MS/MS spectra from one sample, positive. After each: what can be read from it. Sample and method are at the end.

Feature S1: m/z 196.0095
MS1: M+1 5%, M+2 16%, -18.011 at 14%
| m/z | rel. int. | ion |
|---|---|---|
| 120.0115 | 100 | C3H6NO2S+ loss of C2H4OS |
| 78.9676 | 47 | CH3S2+ loss of C4H7NO3 |
| 106.9622 | 46 | C2H3OS2+ loss of C3H7NO2 |
| 151.9833 | 23 | C3H6NO2S2+ loss of C2H4O |
| 74.0065 | 21 | C2H4NS+ loss of C3H6O3S |
| 178.9830 | 18 | C5H7O3S2+ loss of NH3 |
| 177.0545 | 14 |  |
| 172.9539 | 13 |  |
| 177.9992 | 12 | C5H8NO2S2+ loss of H2O |
| 74.0242 | 11 | C2H4NO2+ loss of C3H6OS2 |
| 190.9635 | 10 |  |
| 116.1071 | 8 |  |
| 150.0039 | 8 | C4H8NOS2+ loss of CH2O2 |
| 122.0269 | 8 | C3H8NO2S+ loss of C2H2OS |
| 150.0913 | 7 |  |
| 70.0657 | 7 | C4H8N+ loss of CH2O3S2 |
| 190.9517 | 7 |  |
| 145.0284 | 6 |  |
| 196.0094 | 6 | C5H10NO3S2+ precursor |
| 124.0395 | 5 |  |
| 149.0711 | 5 |  |
| 98.0968 | 5 |  |
| 131.9937 | 5 | C4H6NS2+ loss of CH2O2 + H2O |
| 163.0390 | 5 |  |
| 105.9785 | 4 |  |
| 154.9415 | 4 |  |
| 98.0602 | 4 |  |
| 113.9638 | 4 |  |
Annotation?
Ion C5H10NO3S2+, likely [M+H]+ of C5H9NO3S2; structure open. Likely class: Carboxylic acids and derivatives. Confidence 0.80. Observed at 111 s. Energy setting: 30.
Candidates for C5H9NO3S2 [M+H]+, with the chance of each: 0.17 NC(CSSCC=O)C(=O)O (in silico); 0.03 3-(acetyldisulfanyl)-2-aminopropanoic acid, CC(=O)SSCC(N)C(=O)O; 0.80 none of these

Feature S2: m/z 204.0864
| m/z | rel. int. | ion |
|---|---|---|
| 60.0815 | 100 | C3H10N+ loss of C5H4O5 |
| 98.0604 | 54 | C5H8NO+ loss of C3H6O4 |
| 144.0654 | 47 | C6H10NO3+ loss of C2H4O2 |
| 140.0705 | 26 | C7H10NO2+ loss of CH2O2 + H2O |
| 149.0232 | 22 |  |
| 116.0707 | 10 | C5H10NO2+ loss of C3H4O3 |
| 57.0707 | 10 | C4H9+ loss of C4H5NO5 |
| 100.0395 | 5 | C4H6NO2+ loss of C4H8O3 |
| 145.0691 | 4 |  |
| 99.0635 | 4 |  |
| 61.0848 | 4 |  |
| 158.0810 | 4 |  |
| 74.0973 | 3 |  |
| 168.0654 | 3 |  |
| 102.0552 | 2 |  |
| 204.0866 | 2 | C8H14NO5+ precursor |
| 70.0657 | 2 |  |
| 99.0445 | 2 |  |
What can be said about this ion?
Ion C8H14NO5+, likely [M+H]+ of C8H13NO5; structure open. Likely class: Carboxylic acids and derivatives. Confidence 0.94. Observed at 113 s. Energy setting: 30.
Candidates for C8H13NO5 [M+H]+, with the chance of each: 0.10 N2-Acetyl-aminoadipate, CC(=O)NC(CCCC(=O)O)C(=O)O; 0.90 none of these

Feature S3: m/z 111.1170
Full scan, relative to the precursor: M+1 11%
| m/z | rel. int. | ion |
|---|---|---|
| 69.0705 | 100 | C5H9+ loss of C3H6 |
| 55.0550 | 31 | C4H7+ loss of C4H8 |
| 68.0501 | 19 |  |
| 83.0609 | 11 |  |
| 83.0497 | 9 |  |
| 94.0291 | 7 |  |
| 70.0657 | 6 |  |
| 84.0448 | 6 |  |
| 84.0813 | 6 |  |
| 97.0099 | 5 |  |
| 82.0531 | 5 |  |
| 83.0860 | 5 | C6H11+ loss of C2H4 |
| 88.0235 | 5 |  |
| 82.0656 | 5 |  |
| 67.0549 | 4 | C5H7+ loss of C3H8 |
| 56.0503 | 4 |  |
| 87.0045 | 4 |  |
| 95.0607 | 4 |  |
| 70.0739 | 4 |  |
| 95.0244 | 3 |  |
| 88.0046 | 3 |  |
| 57.0706 | 3 |  |
| 53.0029 | 3 |  |
| 57.0454 | 3 |  |
| 56.9656 | 2 |  |
| 79.0183 | 2 |  |
| 55.0186 | 2 |  |
| 111.1171 | 2 | C8H15+ precursor |
Identity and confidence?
The ion is C8H15+. Confidence 0.92. Observed at 114 s. Energy setting: 30.

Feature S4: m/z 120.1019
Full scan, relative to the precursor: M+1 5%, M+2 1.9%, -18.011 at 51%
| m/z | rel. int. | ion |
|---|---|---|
| 120.1020 | 100 | C5H14NO2+ precursor |
| 102.0916 | 45 | C5H12NO+ loss of H2O |
| 74.0606 | 27 | C3H8NO+ loss of C2H6O |
| 56.0503 | 12 | C3H6N+ loss of C2H8O2 |
| 102.0553 | 7 |  |
| 91.0546 | 3 |  |
| 103.0950 | 1 |  |
| 93.0703 | 1 |  |
| 58.0659 | 1 |  |
| 57.0342 | 1 |  |
| 103.0546 | 1 |  |
| 84.0449 | 1 |  |
| 73.0847 | 1 |  |
| 97.0080 | 1 |  |
| 75.0639 | 1 |  |
| 59.0736 | 1 |  |
| 61.0291 | 1 |  |
| 72.0813 | 1 |  |
Which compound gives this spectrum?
The ion is C5H14NO2+. Confidence 0.99. Observed at 114 s. Energy setting: 30.

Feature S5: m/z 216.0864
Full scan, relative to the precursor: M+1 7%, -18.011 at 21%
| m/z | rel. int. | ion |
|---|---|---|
| 114.0551 | 100 | C5H8NO2+ loss of C4H6O3 |
| 152.0706 | 20 | C8H10NO2+ loss of CH2O2 + H2O |
| 86.0969 | 17 | C5H12N+ loss of C4H2O5 |
| 130.0499 | 17 | C5H8NO3+ loss of C4H6O2 |
| 68.0502 | 8 | C4H6N+ loss of C5H8O5 |
| 198.0761 | 7 | C9H12NO4+ loss of H2O |
| 170.0810 | 7 | C8H12NO3+ loss of CH2O2 |
| 216.0853 | 5 | C9H14NO5+ precursor |
| 127.1118 | 5 |  |
| 198.1124 | 5 |  |
| 74.0969 | 4 |  |
| 154.0861 | 3 |  |
| 69.0707 | 3 |  |
| 115.0586 | 3 |  |
| 128.0705 | 3 |  |
| 84.0812 | 3 |  |
| 72.0813 | 3 |  |
| 60.0814 | 3 |  |
| 109.1012 | 2 |  |
| 156.0658 | 2 |  |
| 170.0268 | 1 |  |
| 57.0707 | 1 |  |
| 192.9498 | 1 |  |
| 87.1003 | 1 |  |
| 170.0939 | 1 |  |
| 111.1173 | 1 |  |
| 197.0916 | 1 |  |
| 188.0384 | 1 |  |
Best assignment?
Ion C9H14NO5+, likely [M+H]+ of C9H13NO5; structure open. Likely class: Carboxylic acids and derivatives. Confidence 0.96. Observed at 115 s. Energy setting: 30.

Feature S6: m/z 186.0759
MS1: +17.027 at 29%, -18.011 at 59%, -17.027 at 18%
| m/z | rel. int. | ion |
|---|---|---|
| 140.0706 | 100 | C7H10NO2+ loss of CH2O2 |
| 88.0220 | 48 |  |
| 98.9846 | 46 |  |
| 186.0759 | 44 | C8H12NO4+ precursor |
| 126.0550 | 41 | C6H8NO2+ loss of C2H4O2 |
| 140.9946 | 34 |  |
| 70.0657 | 32 | C4H8N+ loss of C4H4O4 |
| 85.0288 | 23 | C4H5O2+ loss of C4H7NO2 |
| 144.0655 | 23 | C6H10NO3+ loss of C2H2O |
| 181.9505 | 22 |  |
| 84.0448 | 21 | C4H6NO+ loss of C4H6O3 |
| 88.0398 | 19 | C3H6NO2+ loss of C5H6O2 |
| 114.0552 | 18 | C5H8NO2+ loss of C3H4O2 |
| 167.0812 | 18 |  |
| 149.0706 | 17 |  |
| 163.9401 | 17 |  |
| 98.0604 | 14 | C5H8NO+ loss of C3H4O3 |
| 158.0810 | 13 | C7H12NO3+ loss of CO |
| 55.9351 | 13 |  |
| 140.1435 | 12 |  |
| 168.0656 | 12 | C8H10NO3+ loss of H2O |
| 81.0341 | 12 | C5H5O+ loss of C3H7NO3 |
| 140.1066 | 12 |  |
| 112.0760 | 12 | C6H10NO+ loss of C2H2O3 |
| 123.9454 | 12 |  |
| 83.0860 | 12 | C6H11+ loss of C2HNO4 |
| 146.9612 | 11 |  |
| 128.9507 | 10 |  |
What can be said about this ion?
The ion is C8H12NO4+. Confidence 0.98. Observed at 115 s. Energy setting: 30.

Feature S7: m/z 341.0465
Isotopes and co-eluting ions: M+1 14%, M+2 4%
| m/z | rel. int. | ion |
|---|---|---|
| 220.0273 | 100 | C7H10NO5S+ loss of C3H7NO2S |
| 151.9834 | 62 |  |
| 222.0429 | 62 | C7H12NO5S+ loss of C3H5NO2S |
| 174.0220 | 43 | C6H8NO3S+ loss of C4H9NO4S |
| 122.0272 | 35 | C3H8NO2S+ |
| 120.0116 | 34 | C3H6NO2S+ |
| 118.0501 | 21 | C4H8NO3+ |
| 74.0241 | 18 | C2H4NO2+ |
| 282.0644 | 15 |  |
| 176.0365 | 10 |  |
| 192.0323 | 10 | C6H10NO4S+ loss of C4H7NO3S |
| 341.0463 | 9 | C10H17N2O7S2+ precursor |
| 60.0816 | 9 |  |
| 205.9941 | 8 |  |
| 252.0001 | 7 | C7H10NO5S2+ loss of C3H7NO2 |
| 264.0535 | 6 |  |
| 174.0394 | 6 |  |
| 295.0414 | 6 | C9H15N2O5S2+ loss of CH2O2 |
| 127.0389 | 6 |  |
| 148.0064 | 6 | C4H6NO3S+ loss of C6H11NO4S |
| 100.0216 | 5 | C4H6NS+ |
| 128.0164 | 5 | C5H6NOS+ |
| 179.0483 | 5 |  |
| 221.0294 | 5 |  |
| 162.0216 | 5 |  |
| 142.0500 | 4 | C6H8NO3+ loss of C4H9NO4S2 |
| 126.0550 | 3 |  |
| 222.0646 | 3 |  |
What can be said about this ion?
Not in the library, but it fragments like a known compound (CC(NC(CSSCC(N)C(=O)O)C(=O)O)C(=O)O) offset by +27.9949 = +CO. Formula C10H16N2O7S2, [M+H]+. Treat the relationship as a lead only. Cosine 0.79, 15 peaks. Observed at 116 s. Energy setting: 30.

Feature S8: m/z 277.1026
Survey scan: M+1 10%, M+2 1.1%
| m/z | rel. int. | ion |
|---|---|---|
| 148.0602 | 100 | C5H10NO4+ (piece *NC(CCC(=O)O)C(=O)O) |
| 130.0499 | 96 | C5H8NO3+ (piece *C(=O)CCC(N)C(=O)O) |
| 84.0448 | 64 | C4H6NO+ loss of C6H11NO6 |
| 102.0552 | 45 | C4H8NO2+ (piece *CCC(N)C(=O)O) |
| 214.0707 | 17 | C9H12NO5+ loss of CH5NO2 |
| 260.0761 | 12 | C10H14NO7+ loss of NH3 |
| 168.0653 | 7 | C8H10NO3+ loss of C2H7NO4 |
| 196.0605 | 5 | C9H10NO4+ loss of CH7NO3 |
| 242.0654 | 5 | C10H12NO6+ loss of H2O + NH3 |
| 277.1027 | 4 | C10H17N2O7+ precursor |
| 149.0637 | 4 |  |
| 131.0533 | 3 |  |
| 188.0012 | 2 |  |
| 131.0339 | 1 | C5H7O4+ (piece *C(CCC(=O)O)C(=O)O) |
| 259.0918 | 1 | C10H15N2O6+ loss of H2O |
| 103.0585 | 1 |  |
| 132.0112 | 1 |  |
| 85.0285 | 1 | C4H5O2+ loss of C6H12N2O5 |
| 85.0482 | 1 |  |
| 177.9562 | 1 |  |
| 215.0736 | 1 |  |
| 90.9483 | 1 |  |
What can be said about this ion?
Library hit: .gamma.-Glutamyl-L-glutamic Acid; C10H16N2O7; [M+H]+; NC(CCC(=O)NC(CCC(=O)O)C(=O)O)C(=O)O. (Organic acids and derivatives / Carboxylic acids and derivatives). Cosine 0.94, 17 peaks. Observed at 116 s. Energy setting: 30.

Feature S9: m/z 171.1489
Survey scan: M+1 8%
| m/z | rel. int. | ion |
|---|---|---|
| 171.1492 | 100 | C9H19N2O+ precursor |
| 89.0714 | 60 | C3H9N2O+ loss of C6H10 |
| 112.0759 | 29 | C6H10NO+ loss of C3H9N |
| 72.0450 | 28 | C3H6NO+ loss of C6H13N |
| 154.0862 | 22 |  |
| 148.9770 | 16 |  |
| 130.0499 | 12 |  |
| 83.0860 | 9 | C6H11+ loss of C3H8N2O |
| 84.0449 | 9 | C4H6NO+ loss of C5H13N |
| 126.0914 | 6 | C7H12NO+ loss of C2H7N |
| 126.0550 | 4 |  |
| 130.9666 | 4 |  |
| 70.0657 | 3 | C4H8N+ loss of C5H11NO |
| 149.0027 | 3 |  |
| 125.9610 | 3 |  |
| 98.0601 | 3 | C5H8NO+ loss of C4H11N |
| 94.0656 | 3 | C6H8N+ loss of C3H11NO |
| 58.0658 | 3 | C3H8N+ loss of C6H11NO |
Best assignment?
The ion is C9H19N2O+. Confidence 0.98. Observed at 117 s. Energy setting: 30.

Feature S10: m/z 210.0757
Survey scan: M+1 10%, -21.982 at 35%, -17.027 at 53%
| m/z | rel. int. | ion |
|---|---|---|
| 80.0500 | 100 | C5H6N+ loss of C5H6O4 |
| 210.0758 | 49 | C10H12NO4+ precursor |
| 85.0289 | 45 | C4H5O2+ loss of C6H7NO2 |
| 131.0339 | 11 | C5H7O4+ loss of C5H5N |
| 81.0532 | 3 |  |
| 86.0969 | 3 |  |
| 103.0391 | 3 |  |
| 70.0657 | 2 |  |
| 164.1060 | 2 |  |
| 205.9276 | 2 |  |
| 84.0812 | 1 |  |
What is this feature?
The ion is C10H12NO4+. Confidence 0.99. Observed at 117 s. Energy setting: 30.

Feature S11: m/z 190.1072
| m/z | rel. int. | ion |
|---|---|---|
| 172.0967 | 100 | C8H14NO3+ loss of H2O |
| 149.0232 | 73 |  |
| 190.1078 | 57 | C8H16NO4+ precursor |
| 154.0861 | 54 | C8H12NO2+ loss of 2 H2O |
| 60.0815 | 52 | C3H10N+ loss of C5H6O4 |
| 112.0759 | 23 | C6H10NO+ loss of C2H6O3 |
| 131.0703 | 19 | C6H11O3+ loss of C2H5NO |
| 85.0653 | 13 | C5H9O+ loss of C3H7NO3 |
| 144.1016 | 7 | C7H14NO2+ loss of CH2O2 |
| 58.0657 | 7 | C3H8N+ loss of C5H8O4 |
| 126.0913 | 7 | C7H12NO+ loss of CH2O2 + H2O |
| 62.0608 | 7 | C2H8NO+ loss of C6H8O3 |
| 102.0916 | 6 | C5H12NO+ loss of C3H4O3 |
| 113.0599 | 6 | C6H9O2+ loss of C2H7NO2 |
| 94.0653 | 5 | C6H8N+ loss of C2H8O4 |
| 59.0735 | 5 |  |
| 69.0705 | 5 | C5H9+ loss of C3H7NO4 |
| 173.1007 | 5 |  |
| 116.1072 | 5 | C6H14NO+ loss of C2H2O3 |
| 131.0164 | 5 |  |
| 130.0862 | 4 | C6H12NO2+ loss of C2H4O2 |
| 150.0262 | 4 |  |
| 111.0442 | 3 |  |
| 85.0111 | 3 |  |
| 129.0547 | 3 |  |
| 130.0500 | 3 |  |
| 85.0289 | 2 |  |
| 108.0810 | 2 |  |
Best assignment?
The ion is C8H16NO4+. Confidence 1.00. Observed at 118 s. Energy setting: 30.

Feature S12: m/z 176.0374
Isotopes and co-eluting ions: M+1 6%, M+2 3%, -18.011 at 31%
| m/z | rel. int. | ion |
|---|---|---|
| 158.0269 | 100 | C6H8NO2S+ loss of H2O |
| 130.0322 | 52 | C5H8NOS+ loss of CH2O2 |
| 176.0375 | 24 | C6H10NO3S+ precursor |
| 129.0742 | 17 |  |
| 146.0270 | 17 | C5H8NO2S+ loss of CH2O |
| 146.9612 | 16 |  |
| 112.0217 | 16 | C5H6NS+ loss of CH2O2 + H2O |
| 100.0219 | 15 | C4H6NS+ loss of C2H4O3 |
| 128.9507 | 12 |  |
| 153.9557 | 9 |  |
| 128.0706 | 6 | C6H10NO2+ loss of OS |
| 148.0966 | 5 |  |
| 159.0308 | 5 |  |
| 135.9453 | 5 |  |
| 105.0008 | 4 | C3H5O2S+ loss of C3H5NO |
| 102.0374 | 4 |  |
| 112.0760 | 3 |  |
| 125.0026 | 3 |  |
| 88.9690 | 2 |  |
| 125.9612 | 2 |  |
| 116.0707 | 2 |  |
| 55.9352 | 2 |  |
| 158.0801 | 2 |  |
| 130.0650 | 2 |  |
| 70.0659 | 2 |  |
| 130.0755 | 2 |  |
| 84.0446 | 2 |  |
| 158.9616 | 2 |  |
Which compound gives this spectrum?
Ion formula probably C6H10NO3S+. Confidence 0.56. Observed at 118 s. Energy setting: 30.
Candidates for C6H9NO3S [M+H]+, with the chance of each: 0.22 O=C(O)C1CSC(CCO)=N1; 0.78 none of these

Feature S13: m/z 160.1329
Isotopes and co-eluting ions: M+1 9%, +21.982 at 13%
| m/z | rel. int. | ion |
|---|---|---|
| 160.1329 | 100 | C8H18NO2+ precursor |
| 101.0599 | 25 | C5H9O2+ loss of C3H9N |
| 60.0815 | 16 | C3H10N+ loss of C5H8O2 |
| 83.0495 | 3 | C5H7O+ loss of C3H11NO |
| 55.0549 | 3 | C4H7+ loss of C4H11NO2 |
| 113.9638 | 2 |  |
| 131.9741 | 1 |  |
| 118.0652 | 1 |  |
| 102.0632 | 1 |  |
| 59.0497 | 1 |  |
Identity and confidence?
The ion is C8H18NO2+. Confidence 1.00. Observed at 119 s. Energy setting: 30.

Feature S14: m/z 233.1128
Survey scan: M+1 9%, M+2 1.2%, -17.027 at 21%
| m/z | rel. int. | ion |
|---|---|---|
| 126.0913 | 100 | C7H12NO+ loss of C2H5NO4 |
| 84.0812 | 42 | C5H10N+ loss of C4H7NO5 |
| 170.0810 | 37 | C8H12NO3+ loss of CH5NO2 |
| 130.0861 | 6 | C6H12NO2+ loss of C3H5NO3 |
| 233.1130 | 6 | C9H17N2O5+ precursor |
| 143.1178 | 4 | C7H15N2O+ loss of C2H2O4 |
| 70.0657 | 4 | C4H8N+ loss of C5H9NO5 |
| 127.0948 | 4 |  |
| 169.0970 | 3 |  |
| 216.0324 | 3 |  |
| 187.1080 | 3 |  |
| 188.0376 | 2 |  |
| 189.1230 | 2 |  |
| 146.0270 | 2 |  |
| 152.0704 | 2 |  |
| 174.1274 | 2 |  |
| 171.0843 | 2 |  |
| 58.0658 | 2 |  |
| 60.0814 | 2 |  |
| 71.0690 | 1 |  |
| 147.1128 | 1 |  |
| 129.9791 | 1 |  |
| 170.0268 | 1 |  |
| 216.0866 | 1 |  |
| 85.0845 | 1 |  |
| 85.0287 | 1 |  |
What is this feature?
Ion C9H17N2O5+, likely [M+H]+ of C9H16N2O5; structure open. Likely class: Carboxylic acids and derivatives. Confidence 0.86. Observed at 119 s. Energy setting: 30.
Candidates for C9H16N2O5 [M+H]+, with the chance of each: 0.24 2-amino-6-[(2-carboxyacetyl)amino]hexanoic acid, NC(CCCCNC(=O)CC(=O)O)C(=O)O; 0.76 none of these

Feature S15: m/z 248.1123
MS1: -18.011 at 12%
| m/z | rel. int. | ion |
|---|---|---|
| 248.1130 | 100 | C10H18NO6+ precursor |
| 85.0288 | 89 | C4H5O2+ loss of C6H13NO4 |
| 60.0815 | 42 | C3H10N+ loss of C7H8O6 |
| 104.1073 | 27 | C5H14NO+ loss of C5H4O5 |
| 173.0920 | 20 |  |
| 144.1017 | 18 | C7H14NO2+ loss of C3H4O4 |
| 84.0811 | 17 | C5H10N+ loss of C5H8O6 |
| 188.0921 | 13 | C8H14NO4+ loss of C2H4O2 |
| 204.1236 | 13 | C9H18NO4+ loss of CO2 |
| 231.0973 | 12 |  |
| 127.0866 | 12 |  |
| 117.0550 | 9 | C5H9O3+ loss of C5H9NO3 |
| 99.0443 | 7 | C5H7O2+ loss of C5H11NO4 |
| 76.0399 | 7 | C2H6NO2+ loss of C8H12O4 |
| 130.0866 | 6 | C6H12NO2+ loss of C4H6O4 |
| 230.0483 | 5 |  |
| 132.0116 | 5 |  |
| 230.1022 | 5 | C10H16NO5+ loss of H2O |
| 189.0397 | 5 | C7H9O6+ loss of C3H9N |
| 184.0430 | 5 |  |
| 189.0215 | 5 |  |
| 103.0393 | 5 | C4H7O3+ loss of C6H11NO3 |
| 202.0537 | 3 |  |
| 171.0110 | 3 |  |
| 143.0167 | 3 |  |
| 128.0705 | 3 |  |
| 158.0269 | 3 |  |
| 59.0738 | 2 |  |
Annotation?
Fragments are those of a acylcarnitine. Mass fits CAR 3:1;O2, C10H17NO6, as [M+H]+. Observed at 120 s. Energy setting: 30.

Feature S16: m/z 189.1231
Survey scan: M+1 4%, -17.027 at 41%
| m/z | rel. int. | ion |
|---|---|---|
| 112.0759 | 100 | C6H10NO+ loss of C2H7NO2 |
| 149.0233 | 45 |  |
| 189.1229 | 42 | C8H17N2O3+ precursor |
| 172.0967 | 26 | C8H14NO3+ loss of NH3 |
| 70.0658 | 21 | C4H8N+ loss of C4H9NO3 |
| 129.1023 | 19 | C6H13N2O+ loss of C2H4O2 |
| 130.0863 | 16 | C6H12NO2+ loss of C2H5NO |
| 126.0914 | 7 | C7H12NO+ loss of CH5NO2 |
| 154.0863 | 6 | C8H12NO2+ loss of H2O + NH3 |
| 58.0659 | 5 | C3H8N+ loss of C5H9NO3 |
| 84.0813 | 4 | C5H10N+ loss of C3H7NO3 |
| 113.0793 | 3 |  |
| 60.0815 | 3 |  |
| 72.0813 | 2 |  |
| 130.0497 | 2 |  |
| 142.1228 | 2 |  |
| 97.1017 | 2 |  |
| 102.0554 | 2 |  |
| 84.0450 | 2 |  |
| 125.0964 | 2 |  |
| 144.0806 | 2 |  |
| 86.0972 | 1 |  |
| 142.0863 | 1 |  |
| 144.0105 | 1 |  |
| 100.0763 | 1 |  |
| 128.0699 | 1 |  |
What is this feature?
Ion C8H17N2O3+, likely [M+H]+ of C8H16N2O3; structure open. Confidence 0.93. Observed at 120 s. Energy setting: 30.
Candidates for C8H16N2O3 [M+H]+, with the chance of each: 0.30 CC(=O)NCCCC(N)CC(=O)O; 0.11 N-alpha-acetyllysine, CC(=O)NC(CCCCN)C(=O)O; 0.59 none of these

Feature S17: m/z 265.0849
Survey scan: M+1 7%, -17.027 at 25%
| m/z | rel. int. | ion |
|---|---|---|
| 56.0503 | 100 | C3H6N+ |
| 134.0267 | 52 | C4H8NO2S+ loss of C5H9NO3 |
| 167.0813 | 40 | C8H11N2O2+ loss of CH6O3S |
| 130.0500 | 23 | C5H8NO3+ loss of C4H9NO2S |
| 223.0752 | 22 | C7H15N2O4S+ loss of C2H2O |
| 160.0426 | 16 | C6H10NO2S+ loss of C3H7NO3 |
| 88.0397 | 15 | C3H6NO2+ loss of C6H11NO3S |
| 144.0654 | 14 | C6H10NO3+ loss of C3H7NO2S |
| 112.0395 | 9 | C5H6NO2+ loss of C4H11NO3S |
| 265.0865 | 9 | C9H17N2O5S+ precursor |
| 122.0713 | 8 |  |
| 139.0866 | 8 | C7H11N2O+ loss of C2H6O4S |
| 136.0429 | 7 | C4H10NO2S+ loss of C5H7NO3 |
| 70.0661 | 5 | C4H8N+ loss of C5H9NO5S |
| 72.0818 | 4 | C4H10N+ loss of C5H7NO5S |
| 88.0223 | 4 | C3H6NS+ loss of C6H11NO5 |
| 90.0379 | 4 |  |
| 84.0451 | 2 |  |
| 118.0867 | 2 |  |
| 102.0557 | 2 |  |
| 95.0859 | 2 |  |
| 118.0325 | 2 |  |
| 115.0508 | 2 |  |
| 90.0558 | 2 |  |
| 98.0605 | 2 |  |
| 112.8962 | 2 |  |
| 219.1019 | 2 |  |
| 186.0766 | 1 |  |
What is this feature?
Ion C9H17N2O5S+, likely [M+H]+ of C9H16N2O5S; structure open. Likely class: Carboxylic acids and derivatives. Confidence 0.94. Observed at 121 s. Energy setting: 30.
Candidates for C9H16N2O5S [M+H]+, with the chance of each: 0.27 N-Acetylcystathionine, CC(=O)NC(CSCCC(N)C(=O)O)C(=O)O; 0.73 none of these

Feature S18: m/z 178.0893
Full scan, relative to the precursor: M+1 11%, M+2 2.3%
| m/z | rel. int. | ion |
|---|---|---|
| 119.0163 | 100 | C4H7O2S+ loss of C3H9N |
| 60.0815 | 24 | C3H10N+ loss of C4H6O2S |
| 178.0887 | 17 | C7H16NO2S+ precursor |
| 73.0290 | 5 | C3H5O2+ loss of C4H11NS |
| 88.0219 | 2 |  |
| 120.0200 | 2 |  |
| 114.0379 | 2 |  |
| 131.9936 | 1 |  |
| 146.9615 | 1 |  |
| 101.1155 | 1 |  |
| 131.9743 | 1 |  |
| 95.0131 | 1 |  |
| 113.9640 | 1 |  |
What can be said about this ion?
The ion is C7H16NO2S+. Confidence 1.00. Observed at 121 s. Energy setting: 30.
Candidates for C7H16NO2S [M]+, with the chance of each: 0.13 trimethyl(2-methylsulfanylcarbonyloxyethyl)azanium, CSC(=O)OCC[N+](C)(C)C; 0.04 trimethyl-[2-(2-sulfanylacetyl)oxyethyl]azanium, C[N+](C)(C)CCOC(=O)CS; 0.83 none of these

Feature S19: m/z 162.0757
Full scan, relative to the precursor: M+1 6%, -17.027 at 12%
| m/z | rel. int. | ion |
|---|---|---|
| 116.0707 | 100 | C5H10NO2+ loss of CH2O2 |
| 84.0448 | 98 | C4H6NO+ loss of C2H6O3 |
| 130.0498 | 55 | C5H8NO3+ loss of CH4O |
| 162.0759 | 19 | C6H12NO4+ precursor |
| 145.0494 | 16 | C6H9O4+ loss of NH3 |
| 56.0502 | 7 | C3H6N+ loss of C3H6O4 |
| 117.0740 | 4 |  |
| 102.0559 | 3 | C4H8NO2+ (piece *CCC(N)C(=O)O) |
| 102.0622 | 3 |  |
| 101.0600 | 3 |  |
| 60.0815 | 3 |  |
| 85.0481 | 2 |  |
| 131.0533 | 2 |  |
| 85.0289 | 1 | C4H5O2+ loss of C2H7NO2 |
| 144.0652 | 1 | C6H10NO3+ loss of H2O |
| 61.0847 | 1 |  |
Annotation?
Putatively Glutamic acid gamma methyl ester (C6H11NO4, [M+H]+): C(=O)(CCC(N)C(=O)O)OC. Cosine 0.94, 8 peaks. Observed at 121 s. Energy setting: 30.

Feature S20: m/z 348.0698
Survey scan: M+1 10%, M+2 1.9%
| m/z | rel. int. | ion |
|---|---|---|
| 136.0617 | 100 | C5H6N5+ |
| 97.0287 | 5 | C5H5O2+ |
| 137.0662 | 2 |  |
Best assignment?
[M+H]+ of C10H14N5O7P: adenosine 5'-monophosphate, Nc1ncnc2c1ncn2C1OC(COP(=O)(O)O)C(O)C1O, or an isomer much like it. Likely class: Purine nucleotides. Confidence 0.93. Observed at 121 s. Energy setting: 30.
Candidates for C10H14N5O7P [M+H]+, with the chance of each: 0.41 adenosine 5'-monophosphate, Nc1ncnc2c1ncn2C1OC(COP(=O)(O)O)C(O)C1O; 0.05 2'-Adenylic acid, Nc1ncnc2c1ncn2C1OC(CO)C(O)C1OP(=O)(O)O; 0.04 3'-AMP, Nc1ncnc2c1ncn2C1OC(CO)C(OP(=O)(O)O)C1O; 0.03 7-(5-O-phosphono-ribofuranosyl)-7H-purin-2-amine, N=c1nc2ncn(C3OC(COP(=O)(O)O)C(O)C3O)c2c[nH]1; 0.47 none of these

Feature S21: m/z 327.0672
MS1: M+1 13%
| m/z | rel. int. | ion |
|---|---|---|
| 206.0480 | 100 | C7H12NO4S+ loss of C3H7NO2S |
| 146.0270 | 27 | C5H8NO2S+ loss of C5H11NO4S |
| 160.0425 | 20 | C6H10NO2S+ loss of C4H9NO4S |
| 151.9833 | 16 | C3H6NO2S2+ loss of C7H13NO4 |
| 104.0708 | 9 | C4H10NO2+ |
| 114.0552 | 8 | C5H8NO2+ |
| 74.0242 | 7 | C2H4NO2+ |
| 100.0220 | 6 | C4H6NS+ |
| 120.0115 | 5 | C3H6NO2S+ |
| 207.0516 | 4 |  |
| 208.0635 | 4 | C7H14NO4S+ loss of C3H5NO2S |
| 174.0758 | 3 |  |
| 70.0658 | 3 |  |
| 206.0140 | 2 |  |
| 72.0813 | 2 |  |
| 106.0326 | 2 |  |
| 74.0065 | 1 |  |
| 122.0274 | 1 |  |
| 327.0703 | 1 | C10H19N2O6S2+ precursor |
Identity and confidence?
Ion formula probably C10H19N2O6S2+. Confidence 0.80. Observed at 122 s. Energy setting: 30.

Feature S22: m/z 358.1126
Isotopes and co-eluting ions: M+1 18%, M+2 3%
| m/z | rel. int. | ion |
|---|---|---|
| 165.0546 | 100 | C9H9O3+ loss of C6H11NO6 |
| 182.0812 | 72 | C9H12NO3+ loss of C6H8O6 |
| 136.0757 | 64 | C8H10NO+ |
| 141.0181 | 19 | C6H5O4+ |
| 85.0289 | 15 | C4H5O2+ |
| 113.0235 | 12 | C5H5O3+ |
| 147.0439 | 9 | C9H7O2+ |
| 159.0286 | 8 | C6H7O5+ loss of C9H13NO4 |
| 123.0442 | 7 | C7H7O2+ |
| 131.0339 | 7 | C5H7O4+ |
| 73.0290 | 6 | C3H5O2+ |
| 166.0579 | 6 |  |
| 183.0847 | 5 |  |
| 119.0492 | 4 | C8H7O+ |
| 137.0791 | 3 |  |
| 103.0394 | 3 |  |
| 71.0135 | 3 |  |
| 178.0859 | 2 |  |
| 224.0912 | 2 |  |
| 294.0972 | 2 |  |
| 99.0079 | 2 |  |
| 312.1076 | 2 |  |
| 322.0911 | 2 |  |
| 97.0287 | 1 |  |
Best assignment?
The ion is C15H20NO9+. Likely class: Carboxylic acids and derivatives. Confidence 1.00. Observed at 123 s. Energy setting: 30.

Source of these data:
Source: Mus musculus
Acquired on: Thermo Q Exactive Orbitrap
Treatment: unilateral ischemia-reperfusion (UIR)
Time: day 21 after surgery
Material: kidney
Strain: C57BL/6
Method: positive mode
This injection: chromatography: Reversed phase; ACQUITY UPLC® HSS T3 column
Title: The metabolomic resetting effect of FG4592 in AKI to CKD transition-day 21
